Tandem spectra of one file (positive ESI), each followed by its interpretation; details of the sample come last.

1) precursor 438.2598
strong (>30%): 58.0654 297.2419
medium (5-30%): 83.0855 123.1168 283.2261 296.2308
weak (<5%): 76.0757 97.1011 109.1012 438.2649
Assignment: lysophosphatidylethanolamine; LPE 15:1; C20H40NO7P; [M+H]+. Observed at 6.0 min.
Peak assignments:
58.0654 C3H8N+
83.0855 C6H11+
97.1011 C7H13+
109.1012 C8H13+
123.1168 C9H15+
283.2261 C17H31O3+
297.2419 C18H33O3+
438.2649 C20H41NO7P+ (precursor)

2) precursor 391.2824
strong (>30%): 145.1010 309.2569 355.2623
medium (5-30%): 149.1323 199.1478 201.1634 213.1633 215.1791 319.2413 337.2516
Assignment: Putatively 12-Ketolithocholic acid (C24H38O4, [M+H]+): CC(CCC(=O)O)C1CCC2C3CCC4CC(O)CCC4(C)C3CC(=O)C12C Isomers are not excluded. Belongs to Lipids and lipid-like molecules / Steroids and steroid derivatives. Observed at 6.2 min.
Peak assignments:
145.1010 C11H13+
149.1323 C11H17+
199.1478 C15H19+
201.1634 C15H21+
213.1633 C16H21+
215.1791 C16H23+
309.2569 C23H33+
319.2413 C24H31+
337.2516 C24H33O+
355.2623 C24H35O2+

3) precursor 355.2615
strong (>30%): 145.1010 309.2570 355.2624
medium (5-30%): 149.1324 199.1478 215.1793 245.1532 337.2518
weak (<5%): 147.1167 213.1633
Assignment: Composition C24H35O2+; not identified further. Class: Steroids and steroid derivatives. Possibly formed in the source. Observed at 6.2 min.
Peak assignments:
145.1010 C11H13+
147.1167 C11H15+
149.1324 C11H17+
199.1478 C15H19+
213.1633 C16H21+
215.1793 C16H23+
245.1532 C16H21O2+
309.2570 C23H33+
337.2518 C24H33O+
355.2624 C24H35O2+ (precursor)

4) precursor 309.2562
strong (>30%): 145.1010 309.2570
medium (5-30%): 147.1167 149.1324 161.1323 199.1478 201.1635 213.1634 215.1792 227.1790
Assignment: Composition C23H33+; not identified further. Possibly formed in the source. May be an in-source fragment of scan 2. Observed at 6.2 min.
Peak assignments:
145.1010 C11H13+
147.1167 C11H15+
149.1324 C11H17+
161.1323 C12H17+
199.1478 C15H19+
201.1635 C15H21+
213.1634 C16H21+
215.1792 C16H23+
227.1790 C17H23+
309.2570 C23H33+ (precursor)

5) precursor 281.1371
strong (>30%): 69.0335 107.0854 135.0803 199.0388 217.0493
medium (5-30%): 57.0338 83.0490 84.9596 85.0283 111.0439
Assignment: Composition C15H21O5+; not identified further. Observed at 6.3 min.
Peak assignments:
57.0338 C3H5O+
69.0335 C4H5O+
83.0490 C5H7O+
85.0283 C4H5O2+
107.0854 C8H11+
111.0439 C6H7O2+
135.0803 C9H11O+

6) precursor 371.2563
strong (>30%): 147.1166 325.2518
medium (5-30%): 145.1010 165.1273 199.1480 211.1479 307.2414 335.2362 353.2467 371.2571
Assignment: Composition C24H35O3+; not identified further. Class: Steroids and steroid derivatives. Observed at 6.3 min.
Peak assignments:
145.1010 C11H13+
147.1166 C11H15+
165.1273 C11H17O+
199.1480 C15H19+
211.1479 C16H19+
307.2414 C23H31+
325.2518 C23H33O+
335.2362 C24H31O+
353.2467 C24H33O2+
371.2571 C24H35O3+ (precursor)

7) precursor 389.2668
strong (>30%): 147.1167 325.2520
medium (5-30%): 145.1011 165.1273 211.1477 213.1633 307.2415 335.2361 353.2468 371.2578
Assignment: Composition C24H37O4+; not identified further. Class: Steroids and steroid derivatives. Observed at 6.3 min.
Peak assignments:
145.1011 C11H13+
147.1167 C11H15+
165.1273 C11H17O+
211.1477 C16H19+
213.1633 C16H21+
307.2415 C23H31+
325.2520 C23H33O+
335.2361 C24H31O+
353.2468 C24H33O2+
371.2578 C24H35O3+

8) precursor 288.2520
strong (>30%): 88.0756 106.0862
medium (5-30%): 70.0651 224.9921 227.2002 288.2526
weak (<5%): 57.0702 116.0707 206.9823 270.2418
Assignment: [M+H]+ of Lauryl diethanolamide (C16H33NO3); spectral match. OCCN(CCO)C(=O)CCCCCCCCCCC Branching and double-bond position are not determined by this spectrum. Compound class: Fatty Acyls. Observed at 6.3 min.
Peak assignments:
70.0651 C4H8N+
88.0756 C4H10NO+
106.0862 C4H12NO2+
227.2002 C14H27O2+
270.2418 C16H32NO2+
288.2526 C16H34NO3+ (precursor)

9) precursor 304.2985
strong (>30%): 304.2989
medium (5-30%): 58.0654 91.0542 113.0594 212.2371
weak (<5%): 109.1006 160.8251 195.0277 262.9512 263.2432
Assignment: [M]+ of C21H38N: Benzododecinium, CCCCCCCCCCCC[N+](C)(C)Cc1ccccc1, or an isomer much like it. Class: Benzene and substituted derivatives. Observed at 6.3 min.
Peak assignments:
58.0654 C3H8N+
91.0542 C7H7+
109.1006 C8H13+
212.2371 C14H30N+
304.2989 C21H38N+ (precursor)
Candidates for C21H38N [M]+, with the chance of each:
Benzododecinium, CCCCCCCCCCCC[N+](C)(C)Cc1ccccc1 (0.96)
something else (0.04)

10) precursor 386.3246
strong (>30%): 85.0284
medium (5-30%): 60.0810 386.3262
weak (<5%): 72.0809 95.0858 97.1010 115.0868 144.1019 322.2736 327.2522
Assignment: Fragments are those of a acylcarnitine. Mass fits CAR 15:0, C22H43NO4, as [M+H]+. The spectrum gives chain length, not branching or attachment site. Observed at 6.4 min.
Peak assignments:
60.0810 C3H10N+
85.0284 C4H5O2+
327.2522 C19H35O4+
386.3262 C22H44NO4+ (precursor)

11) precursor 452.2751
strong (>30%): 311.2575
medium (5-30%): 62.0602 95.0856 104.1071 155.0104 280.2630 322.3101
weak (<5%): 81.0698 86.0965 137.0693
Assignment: lysophosphatidylethanolamine; LPE 16:1; C21H42NO7P; [M+H]+. Double-bond position and branching are not determined. Observed at 6.5 min.
Peak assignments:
62.0602 C2H8NO+
95.0856 C7H11+
155.0104 C3H8O5P+
280.2630 C18H34NO+
311.2575 C19H35O3+

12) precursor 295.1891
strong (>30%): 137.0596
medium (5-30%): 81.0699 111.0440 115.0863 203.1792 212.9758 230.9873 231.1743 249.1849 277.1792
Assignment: Composition C17H27O4+; not identified further. Observed at 6.5 min.
Peak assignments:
81.0699 C6H9+
111.0440 C6H7O2+
137.0596 C8H9O2+
203.1792 C15H23+
231.1743 C16H23O+
249.1849 C16H25O2+
277.1792 C17H25O3+

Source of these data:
Species: Pan troglodytes
Instrument: Q Exactive
Material: feces
Extract: 50% methanol
Method: LC-MS/MS, Q Exactive, DDA
Study: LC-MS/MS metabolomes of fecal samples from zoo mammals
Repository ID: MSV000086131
